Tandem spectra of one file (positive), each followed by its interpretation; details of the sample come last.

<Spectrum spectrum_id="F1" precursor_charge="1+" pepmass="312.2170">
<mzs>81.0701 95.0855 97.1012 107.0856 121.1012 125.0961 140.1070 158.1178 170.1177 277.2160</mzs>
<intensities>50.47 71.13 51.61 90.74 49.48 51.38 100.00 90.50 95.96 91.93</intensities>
<ion>"C6H9+" "C7H11+" "C7H13+" "C8H11+" "C9H13+" "C8H13O+" "" "C8H16NO2+" "C9H16NO2+" ""</ion>
</Spectrum>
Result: The ion is C17H30NO4+. Confidence 0.96. RT = 605 s

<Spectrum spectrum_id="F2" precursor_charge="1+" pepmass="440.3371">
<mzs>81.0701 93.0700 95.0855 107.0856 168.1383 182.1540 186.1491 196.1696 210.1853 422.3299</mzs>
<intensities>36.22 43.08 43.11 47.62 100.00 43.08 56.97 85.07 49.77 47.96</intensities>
<ion>"C6H9+" "C7H9+" "C7H11+" "C8H11+" "C10H18NO+" "C11H20NO+" "C10H20NO2+" "C12H22NO+" "C13H24NO+" ""</ion>
</Spectrum>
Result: Best ion formula, uncertain: C25H46NO5+. Confidence 0.89. RT = 606 s

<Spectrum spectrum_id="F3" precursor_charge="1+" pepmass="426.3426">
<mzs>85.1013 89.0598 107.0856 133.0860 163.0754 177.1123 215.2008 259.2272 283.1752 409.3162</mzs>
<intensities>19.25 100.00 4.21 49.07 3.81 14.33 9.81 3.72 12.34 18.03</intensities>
<ion>"C6H13+" "C4H9O2+" "C8H11+" "C6H13O3+" "" "C8H17O4+" "C13H27O2+" "" "C12H27O7+" "C21H45O7+"</ion>
</Spectrum>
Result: Ion C21H48NO7+, likely [M+NH4]+ of C21H44O7; structure open. Likely class: Organooxygen compounds. Confidence 0.98. RT = 606 s.
Possible structures for C21H44O7 [M+NH4]+ (probability): 49% CCCCCCCCCOCCOCCOCCOCCOCCOCCO; 51% something else

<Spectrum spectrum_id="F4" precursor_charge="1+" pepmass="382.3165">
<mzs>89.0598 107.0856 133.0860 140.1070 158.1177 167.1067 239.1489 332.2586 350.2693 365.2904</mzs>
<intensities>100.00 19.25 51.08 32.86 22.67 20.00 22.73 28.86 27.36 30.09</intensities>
<ion>"C4H9O2+" "C8H11+" "C6H13O3+" "" "C8H16NO2+" "C10H15O2+" "C10H23O6+" "" "" "C19H41O6+"</ion>
</Spectrum>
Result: The ion is C19H44NO6+. Likely class: Organooxygen compounds. Confidence 1.00. RT = 607 s

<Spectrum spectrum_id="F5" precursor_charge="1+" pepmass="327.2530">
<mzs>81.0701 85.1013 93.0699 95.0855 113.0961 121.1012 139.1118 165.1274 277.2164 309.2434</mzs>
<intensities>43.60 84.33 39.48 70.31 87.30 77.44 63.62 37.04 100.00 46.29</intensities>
<ion>"C6H9+" "C6H13+" "C7H9+" "C7H11+" "C7H13O+" "C9H13+" "C9H15O+" "C11H17O+" "C18H29O2+" "C19H33O3+"</ion>
</Spectrum>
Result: The ion is C19H35O4+. Confidence 1.00. RT = 609 s

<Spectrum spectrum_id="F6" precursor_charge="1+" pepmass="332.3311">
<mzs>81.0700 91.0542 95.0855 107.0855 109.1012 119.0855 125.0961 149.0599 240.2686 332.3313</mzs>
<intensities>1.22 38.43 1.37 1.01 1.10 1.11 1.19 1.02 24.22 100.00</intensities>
<ion>"" "C7H7+" "" "" "" "" "" "" "C16H34N+" "C23H42N+ precursor"</ion>
</Spectrum>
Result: The ion is C23H42N+. Likely class: Benzene and substituted derivatives. Confidence 1.00. RT = 610 s

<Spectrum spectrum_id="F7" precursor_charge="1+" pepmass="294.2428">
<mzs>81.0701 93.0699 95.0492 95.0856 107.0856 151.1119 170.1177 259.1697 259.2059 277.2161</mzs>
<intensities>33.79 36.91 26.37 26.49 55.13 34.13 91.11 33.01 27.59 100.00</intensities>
<ion>"C6H9+" "C7H9+" "C6H7O+" "C7H11+" "C8H11+" "C10H15O+" "C9H16NO2+" "" "C18H27O+" "C18H29O2+"</ion>
</Spectrum>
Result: The ion is C18H32NO2+. Confidence 0.98. RT = 612 s

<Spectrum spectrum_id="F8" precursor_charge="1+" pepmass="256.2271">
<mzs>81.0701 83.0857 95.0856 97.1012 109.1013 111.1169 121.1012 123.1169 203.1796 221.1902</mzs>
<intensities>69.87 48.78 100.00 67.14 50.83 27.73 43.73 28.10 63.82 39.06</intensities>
<ion>"C6H9+" "C6H11+" "C7H11+" "C7H13+" "C8H13+" "C8H15+" "C9H13+" "C9H15+" "C15H23+" "C15H25O+"</ion>
</Spectrum>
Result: The ion is C15H30NO2+. Confidence 0.99. RT = 612 s

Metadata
Source given for the study: environmental samples
Instrument: Q Exactive
Study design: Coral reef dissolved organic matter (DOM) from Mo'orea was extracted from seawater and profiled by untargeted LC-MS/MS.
Setting: coral reef, Mo'orea
Material: seawater DOM (PPL extract)
Method: Q Exactive LC-MS/MS, PPL extract
Study: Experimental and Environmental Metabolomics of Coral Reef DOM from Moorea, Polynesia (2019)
